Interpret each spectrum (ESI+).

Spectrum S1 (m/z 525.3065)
70.065 4
72.081 25 C4H10N+
86.096 100 C5H12N+
87.100 5
120.081 83 C8H10N+
121.084 6
166.086 16 C9H12NO2+
219.149 75 C13H19N2O+
220.153 9
247.144 52 C14H19N2O2+
248.147 7
279.170 41 C15H23N2O3+
280.172 7
293.209 3
360.229 6 C20H30N3O3+
Best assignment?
Ion C29H41N4O5+, likely [M+H]+ of C29H40N4O5; structure open. Observed at 3.3 min.
Possible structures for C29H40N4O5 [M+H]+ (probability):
- CC(C)CC(NC(=O)C(NC(=O)C(N)Cc1ccccc1)C(C)C)C(=O)NC(Cc1ccccc1)C(=O)O (in silico), p=18%
- CCC(C)C(NC(=O)C(NC(=O)C(N)Cc1ccccc1)C(C)C)C(=O)NC(Cc1ccccc1)C(=O)O (in silico), p=5%
- something else, p=77%

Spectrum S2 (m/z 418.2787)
60.045 34 C2H6NO+
71.086 6 C5H11+
81.070 5 C6H9+
83.086 4 C6H11+
88.039 40 C3H6NO2+
93.070 4 C7H9+
95.085 4 C7H11+
97.101 6 C7H13+
106.050 100 C3H8NO3+
107.085 5 C8H11+
125.096 7
189.112 5
228.159 13
277.215 7 C18H29O2+
282.169 4
300.180 20
301.183 4
400.268 4 C21H38NO6+ (loss of H2O)
What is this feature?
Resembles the [M+H]+ spectrum of 3-hydroxyhexadecanoyl serine (CCCCCCCCCCCCCC(O)CC(=O)NC(CO)C(=O)O, m/z 360.2744); the precursor differs by +C2H2O2. Formula C21H39NO7, [M+H]+. The scaffold is a hypothesis. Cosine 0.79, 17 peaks. Observed at 3.3 min.

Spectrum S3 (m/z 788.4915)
70.065 45 C4H8N+
72.081 19 C4H10N+
86.096 100 C5H12N+
120.081 20 C8H10N+
157.097 9 C7H13N2O2+
185.092 11 C8H13N2O3+
185.165 60 C10H21N2O+
213.160 70 C11H21N2O2+
229.154 89 C11H21N2O3+
230.158 9
233.165 15 C14H21N2O+
235.107 8 C12H15N2O3+
261.160 12 C15H21N2O2+
316.186 17
326.243 14 C17H32N3O3+
330.180 13 C18H24N3O3+
348.192 11
447.261 9
Best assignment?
Ion C40H66N7O9+, likely [M+H]+ of C40H65N7O9; structure open. Class: Polypeptides. Observed at 3.3 min.

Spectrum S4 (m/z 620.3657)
69.070 2
86.096 100 C5H12N+
87.100 5
120.081 36 C8H10N+
121.084 3
183.113 3
201.123 8 C9H17N2O3+
229.118 15 C10H17N2O4+
233.165 8 C14H21N2O+
261.159 6 C15H21N2O2+
279.170 14 C15H23N2O3+
280.174 3
342.202 11 C16H28N3O5+
376.187 2
461.274 2
What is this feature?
Ion C31H50N5O8+, likely [M+H]+ of C31H49N5O8; structure open. Observed at 3.3 min.

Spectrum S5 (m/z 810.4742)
70.065 59 C4H8N+
72.081 30 C4H10N+
86.096 43 C5H12N+
120.081 100 C8H10N+
121.084 25
157.097 17 C7H13N2O2+
185.092 13 C8H13N2O3+
215.139 85 C10H19N2O3+
216.142 32
219.149 58 C13H19N2O+
220.152 29
233.165 14 C14H21N2O+
235.107 11 C12H15N2O3+
247.144 49
248.147 34
261.158 11
302.169 13
361.230 6
Identity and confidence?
Ion C40H65N7NaO9+, likely [M+Na]+ of C40H65N7O9; structure open. This ion alone may not settle the call. Observed at 3.3 min.

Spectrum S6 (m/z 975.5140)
85.028 97 C4H5O2+
91.039 50 C3H7O3+
95.085 54 C7H11+
97.028 39 C5H5O2+
109.101 61 C8H13+
127.039 39 C6H7O3+
135.117 33 C10H15+
141.018 100 C6H5O4+
145.049 52 C6H9O4+
149.133 39 C11H17+
161.132 28 C12H17+
163.060 44 C6H11O5+
177.164 33 C13H21+
189.163 28 C14H21+
203.179 33 C15H23+
421.345 51 C30H45O+
439.357 65 C30H47O2+
457.371 47
Identity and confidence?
The ion is C48H79O20+. Observed at 3.4 min.

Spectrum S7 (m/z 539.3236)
69.070 2
86.096 100 C5H12N+
87.100 5
95.085 3
110.071 2
120.081 41 C8H10N+
121.084 2
140.068 3
148.003 5
166.086 5 C9H12NO2+
199.180 2
233.165 42 C14H21N2O+
234.168 7
261.159 31 C15H21N2O2+
262.162 5
279.170 23 C15H23N2O3+
280.173 4
283.140 7 C12H19N4O4+
What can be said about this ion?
The ion is C30H43N4O5+. Observed at 3.4 min.

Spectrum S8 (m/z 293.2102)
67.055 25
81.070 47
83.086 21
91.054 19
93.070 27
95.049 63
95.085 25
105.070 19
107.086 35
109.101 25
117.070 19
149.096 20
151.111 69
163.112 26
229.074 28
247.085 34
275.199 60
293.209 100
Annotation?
No annotation. Observed at 3.4 min.

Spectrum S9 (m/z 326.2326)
79.054 13 C6H7+
81.070 14 C6H9+
83.049 18 C5H7O+
86.096 100 C5H12N+
93.070 19 C7H9+
95.085 18 C7H11+
97.065 11 C6H9O+
107.085 14 C8H11+
109.065 10 C7H9O+
119.085 10 C9H11+
121.101 17 C9H13+
132.102 64 C6H14NO2+
133.101 18 C10H13+
135.116 19 C10H15+
177.127 17 C12H17O+
273.184 10 C18H25O2+ (loss of 2 H2O + NH3)
289.180 12
291.196 20 C18H27O3+ (loss of H2O + NH3)
Which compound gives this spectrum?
The ion is C18H32NO4+. Observed at 3.4 min.
Possible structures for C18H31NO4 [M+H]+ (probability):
- N-<9,10-dihydrojasmonoyl>-(S)-isoleucine, CCCCCC1C(=O)CCC1CC(=O)NC(C(=O)O)C(C)CC, p=21%
- something else, p=79%

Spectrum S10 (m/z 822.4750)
70.065 46 C4H8N+
86.096 99 C5H12N+
120.081 90 C8H10N+
121.084 6
157.097 10 C7H13N2O2+
185.092 11 C8H13N2O3+
215.139 100 C10H19N2O3+
216.142 8
233.165 85 C14H21N2O+
234.168 10
235.107 18 C12H15N2O3+
261.159 65 C15H21N2O2+
262.163 9
302.170 18 C13H24N3O5+
330.181 8 C18H24N3O3+
348.192 13
364.165 7 C21H22N3O3+
374.244 14 C21H32N3O3+
What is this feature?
Ion C43H64N7O9+, likely [M+H]+ of C43H63N7O9; structure open. Observed at 3.4 min.

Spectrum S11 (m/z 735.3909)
70.065 3
85.028 3
86.096 46 C5H12N+
120.081 26 C8H10N+
183.113 4
201.123 100 C9H17N2O3+
202.126 8
229.118 44
230.122 3
233.162 2
261.160 3
272.159 3
279.169 9 C15H23N2O3+
309.108 3
344.145 53
345.148 8
429.235 7
457.228 7 C20H33N4O8+
Identity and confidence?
Ion C35H55N6O11+, likely [M+H]+ of C35H54N6O11; structure open. Class: Polypeptides. Observed at 3.4 min.

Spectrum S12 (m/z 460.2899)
81.070 9 C6H9+
84.044 58 C4H6NO+
86.097 5 C5H12N+
93.070 6 C7H9+
95.085 4
102.055 19 C4H8NO2+
107.085 4
109.101 9 C8H13+
121.101 7 C9H13+
123.116 4
125.096 7 C8H13O+
130.050 100 C5H8NO3+
148.060 76 C5H10NO4+
161.132 4
251.091 7 C13H15O5+
277.216 17 C18H29O2+
295.225 6 C18H31O3+
447.347 4
What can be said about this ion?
Ion C23H42NO8+, likely [M+H]+ of C23H41NO8; structure open. Class: Carboxylic acids and derivatives. Observed at 3.4 min.

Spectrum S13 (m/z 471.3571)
72.081 10 C4H10N+
86.096 100 C5H12N+
95.085 4 C7H11+
107.085 5 C8H11+
119.085 4
133.101 4
146.117 20 C7H16NO2+
157.101 2
159.117 4 C12H15+
185.165 39 C10H21N2O+
213.160 44 C11H21N2O2+
214.163 4
259.201 31 C13H27N2O3+
260.205 4
326.243 4 C17H32N3O3+
345.144 17
346.148 7
406.974 5
What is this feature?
Ion C24H47N4O5+, likely [M+H]+ of C24H46N4O5; structure open. Observed at 3.4 min.

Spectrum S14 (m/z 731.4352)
70.065 56 C4H8N+
72.081 12 C4H10N+
85.028 3
86.096 36 C5H12N+
120.081 40 C8H10N+
146.117 18 C7H16NO2+
185.165 33 C10H21N2O+
213.159 30 C11H21N2O2+
214.163 3
240.197 3
243.132 3
243.170 100 C12H23N2O3+
244.173 11
277.118 13
279.028 3
313.189 3
354.018 3
360.230 6
Which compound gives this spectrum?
The ion is C37H59N6O9+. Observed at 3.5 min.

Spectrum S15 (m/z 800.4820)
95.086 38 C7H11+
107.086 25 C8H11+
109.101 40 C8H13+
121.101 23 C9H13+
133.101 20 C10H13+
135.117 25 C10H15+
141.018 100 C6H5O4+
147.117 23 C11H15+
149.132 30 C11H17+
177.164 19 C13H21+
187.148 18 C14H19+
189.164 32 C14H21+
201.163 33 C15H21+
203.179 23 C15H23+
421.346 74 C30H45O+
422.349 24
439.356 49 C30H47O2+
440.361 27
Annotation?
Ion C41H70NO14+, likely [M+NH4]+ of C41H66O14; structure open. Observed at 3.5 min.

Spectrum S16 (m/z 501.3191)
81.070 33 C6H9+
95.085 42 C7H11+
105.070 35 C8H9+
107.085 37 C8H11+
119.085 40 C9H11+
121.101 29 C9H13+
145.101 43 C11H13+
157.101 26 C12H13+
159.117 36 C12H15+
173.132 28 C13H17+
175.148 26 C13H19+
177.054 40 C10H9O3+
185.132 25 C14H17+
209.132 45 C16H17+
255.210 25 C19H27+
351.232 30 C24H31O2+
369.243 100 C24H33O3+
387.252 34 C24H35O4+
Best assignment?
The ion is C30H45O6+. Observed at 3.5 min.

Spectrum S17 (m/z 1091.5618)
73.029 29
85.028 68 C4H5O2+
91.039 33 C3H7O3+
95.085 38 C7H11+
97.028 39 C5H5O2+
109.101 36 C8H13+
121.101 21 C9H13+
127.039 39 C6H7O3+
135.117 32 C10H15+
141.018 99 C6H5O4+
145.049 49 C6H9O4+
147.117 32 C11H15+
163.060 46 C6H11O5+
203.179 72 C15H23+
217.195 24
405.351 26 C30H45+
423.362 100 C30H47O+
424.365 32
What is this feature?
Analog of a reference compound (CC1(C)CC2C3=CCC4C5(C)CCC(OC6OC(C(=O)O)C(O)C(O)C6OC6OC(CO)C(O)C(O)C6O)C(C)(CO)C5CCC4(C)C3(C)CCC2(C)C(OC2OCC(O)C(OC3OC(CO)C(O)C(O)C3O)C2O)C1O); mass difference -15.9949, -O. Likely C53H86O23, observed as [M+H]+. The scaffold is a hypothesis. Observed at 3.5 min.

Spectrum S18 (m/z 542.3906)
72.081 47 C4H10N+
86.096 91 C5H12N+
116.070 5 C5H10NO2+
140.068 7
146.118 24 C7H16NO2+
157.133 68 C8H17N2O+
158.136 5
185.128 100 C9H17N2O2+
185.164 29 C10H21N2O+
186.132 9
213.160 22 C11H21N2O2+
231.098 7 C9H15N2O5+
239.175 13 C13H23N2O2+
259.202 30 C13H27N2O3+
284.196 72 C14H26N3O3+
285.199 12
369.286 5 C19H37N4O3+
397.281 11 C20H37N4O4+
Which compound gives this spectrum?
Ion C27H52N5O6+, likely [M+H]+ of C27H51N5O6; structure open. Class: Carboxylic acids and derivatives. Observed at 3.5 min.

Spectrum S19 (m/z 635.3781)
95.085 32 C7H11+
97.065 81 C6H9O+
119.085 40 C9H11+
147.117 29 C11H15+
159.116 35 C12H15+
161.133 31 C12H17+
173.132 49 C13H17+
175.148 41 C13H19+
187.148 32 C14H19+
191.143 41 C13H19O+
193.158 30 C13H21O+
199.147 33 C15H19+
201.164 28 C15H21+
213.163 25 C16H21+
231.175 28 C16H23O+
441.335 74 C29H45O3+
459.346 100 C29H47O4+
460.350 33
Annotation?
The ion is C35H55O10+. Observed at 3.7 min.

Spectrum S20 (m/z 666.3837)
95.085 36 C7H11+
97.065 100 C6H9O+
119.085 34 C9H11+
133.101 35 C10H13+
147.117 38 C11H15+
159.117 78 C12H15+
161.132 82 C12H17+
173.132 55 C13H17+
175.148 46 C13H19+
187.148 38 C14H19+
199.148 43 C15H19+
201.163 34 C15H21+
247.169 37 C16H23O2+
409.311 37 C28H41O2+
427.321 55 C28H43O3+
437.305 42 C29H41O3+
455.315 73 C29H43O4+
473.327 38 C29H45O5+
Best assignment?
The ion is C35H56NO11+. Observed at 3.7 min.

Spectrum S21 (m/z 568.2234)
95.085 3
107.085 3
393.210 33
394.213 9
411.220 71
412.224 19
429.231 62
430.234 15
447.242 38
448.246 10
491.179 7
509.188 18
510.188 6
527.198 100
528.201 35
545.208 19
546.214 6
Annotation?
Not annotated. Observed at 3.7 min.

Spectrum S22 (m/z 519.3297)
95.085 78 C7H11+
107.085 76 C8H11+
119.085 80 C9H11+
121.101 66 C9H13+
133.101 78 C10H13+
145.101 62 C11H13+
147.117 60 C11H15+
157.101 51 C12H13+
159.117 69 C12H15+
173.132 75 C13H17+
175.148 100 C13H19+
187.148 87 C14H19+
215.143 50 C15H19O+
221.153 50 C14H21O2+
233.153 75 C15H21O2+
263.163 59 C16H23O3+
483.312 60 C30H43O5+ (loss of 2 H2O)
501.320 70 C30H45O6+ (loss of H2O)
What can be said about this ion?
Tentative composition C30H47O7+. Observed at 3.8 min.

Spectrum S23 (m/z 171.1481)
55.055 11 C4H7+
69.070 4 C5H9+
72.045 49 C3H6NO+ (loss of C6H13N)
83.086 17 C6H11+ (loss of C3H8N2O)
88.953 36
89.071 81 C3H9N2O+ (loss of C6H10)
89.940 6
97.101 8 C7H13+ (loss of C2H6N2O)
106.963 4
107.085 4 C8H11+ (loss of CH8N2O)
107.950 6
125.961 6
130.008 6
130.061 23
130.966 20
148.018 5
148.977 38
171.149 100 precursor
Identity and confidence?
The ion is C9H19N2O+. Observed at 3.8 min.
Possible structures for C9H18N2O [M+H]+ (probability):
- 3-Cyclohexyl-1,1-dimethylurea, CN(C)C(=O)NC1CCCCC1, p=37%
- something else, p=63%

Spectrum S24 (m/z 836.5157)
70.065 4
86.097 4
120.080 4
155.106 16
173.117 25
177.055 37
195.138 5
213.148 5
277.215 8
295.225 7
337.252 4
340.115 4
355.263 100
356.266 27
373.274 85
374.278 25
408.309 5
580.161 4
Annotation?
No annotation. Observed at 3.8 min.

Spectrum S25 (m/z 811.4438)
85.028 28 C4H5O2+
91.039 20 C3H7O3+
95.085 42 C7H11+
97.028 21 C5H5O2+
107.085 18 C8H11+
109.101 21 C8H13+
135.117 27 C10H15+
141.018 100 C6H5O4+
149.132 18 C11H17+
163.060 19 C6H11O5+
175.148 19 C13H19+
189.164 20 C14H21+
261.184 32 C17H25O2+
417.272 64
419.331 22 C30H43O+
437.341 67 C30H45O2+
438.344 21
455.352 37 C30H47O3+
Annotation?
Spinasaponin B, CC1(C)CCC2(C(=O)O)CCC3(C)C(=CCC4C5(C)CCC(OC6OC(C(=O)O)C(O)C(OC7OC(CO)C(O)C(O)C7O)C6O)C(C)(CO)C5CCC43C)C2C1 or a close isomer (C42H66O15, [M+H]+). Observed at 3.8 min.

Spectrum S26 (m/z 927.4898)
71.049 37 C4H7O+
85.028 75 C4H5O2+
95.086 60 C7H11+
97.028 28 C5H5O2+
107.086 29 C8H11+
109.101 26 C8H13+
111.044 27 C6H7O2+
129.055 32 C6H9O3+
135.117 34 C10H15+
141.018 94 C6H5O4+
173.132 24 C13H17+
175.149 26 C13H19+
189.163 29 C14H21+
261.184 37 C17H25O2+
419.331 32 C30H43O+
437.342 100 C30H45O2+
438.345 28
455.353 61 C30H47O3+
Which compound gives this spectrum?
The ion is C47H75O18+. Observed at 3.8 min.

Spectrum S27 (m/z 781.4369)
95.086 69 C7H11+
107.085 28 C8H11+
109.101 34 C8H13+
133.101 23 C10H13+
135.117 42 C10H15+
141.018 100 C6H5O4+
149.133 31 C11H17+
161.132 29 C12H17+
173.133 24 C13H17+
175.148 29 C13H19+
189.163 32 C14H21+
203.179 22 C15H23+
261.184 51
289.215 22
419.330 35
437.341 96 C30H45O2+
438.345 28
455.353 57 C30H47O3+
Identity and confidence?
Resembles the [M+H]+ spectrum of Cauloside C (CC1(C)CCC2(C(=O)O)CCC3(C)C(=CCC4C5(C)CCC(OC6OCC(O)C(O)C6OC6OC(CO)C(O)C(O)C6O)C(C)(CO)C5CCC43C)C2C1, m/z 767.4576); the precursor differs by +O -H2. So [M+H]+ of C41H64O14. The formula is firmer than the structure. Observed at 3.9 min.

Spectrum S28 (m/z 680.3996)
95.085 23 C7H11+
109.101 40 C8H13+
119.085 19 C9H11+
135.117 18 C10H15+
145.101 17 C11H13+
149.096 34 C10H13O+
159.117 22 C12H15+
161.132 21 C12H17+
175.148 21 C13H19+
185.133 22 C14H17+
187.148 25 C14H19+
199.148 18 C15H19+
205.159 18 C14H21O+
217.159 21 C15H21O+
233.154 19 C15H21O2+
441.336 51 C29H45O3+
487.341 100 C30H47O5+
488.345 32
What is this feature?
Ion C36H58NO11+, likely [M+NH4]+ of C36H54O11; structure open. Observed at 3.9 min.

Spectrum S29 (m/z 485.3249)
81.070 62 C6H9+
95.086 98 C7H11+
107.085 68 C8H11+
109.101 70 C8H13+
119.085 87 C9H11+
121.101 75 C9H13+
133.101 59 C10H13+
145.101 79 C11H13+
147.117 75 C11H15+
157.101 54 C12H13+
159.117 84 C12H15+
161.132 60 C12H17+
171.117 63 C13H15+
173.133 100 C13H17+
175.148 84 C13H19+
187.148 58 C14H19+
201.164 74 C15H21+
481.248 54
Best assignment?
Level 3: related to the [M+H-H2O]+ ion of enoxolone, CC1(C(=O)O)CCC2(C)CCC3(C)C(=CC(=O)C4C5(C)CCC(O)C(C)(C)C5CCC43C)C2C1, with +O2 (+31.9898 Da). Ion formula C30H45O5+. The scaffold is a hypothesis. Observed at 4.0 min.

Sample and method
Organism: Mus musculus
Instrument: Q Exactive
Preparation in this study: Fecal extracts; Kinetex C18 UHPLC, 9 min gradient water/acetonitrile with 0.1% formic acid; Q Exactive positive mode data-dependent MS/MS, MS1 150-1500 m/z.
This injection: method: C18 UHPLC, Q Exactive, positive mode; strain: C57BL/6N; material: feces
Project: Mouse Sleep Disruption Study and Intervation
Tags: Sleep Disruption
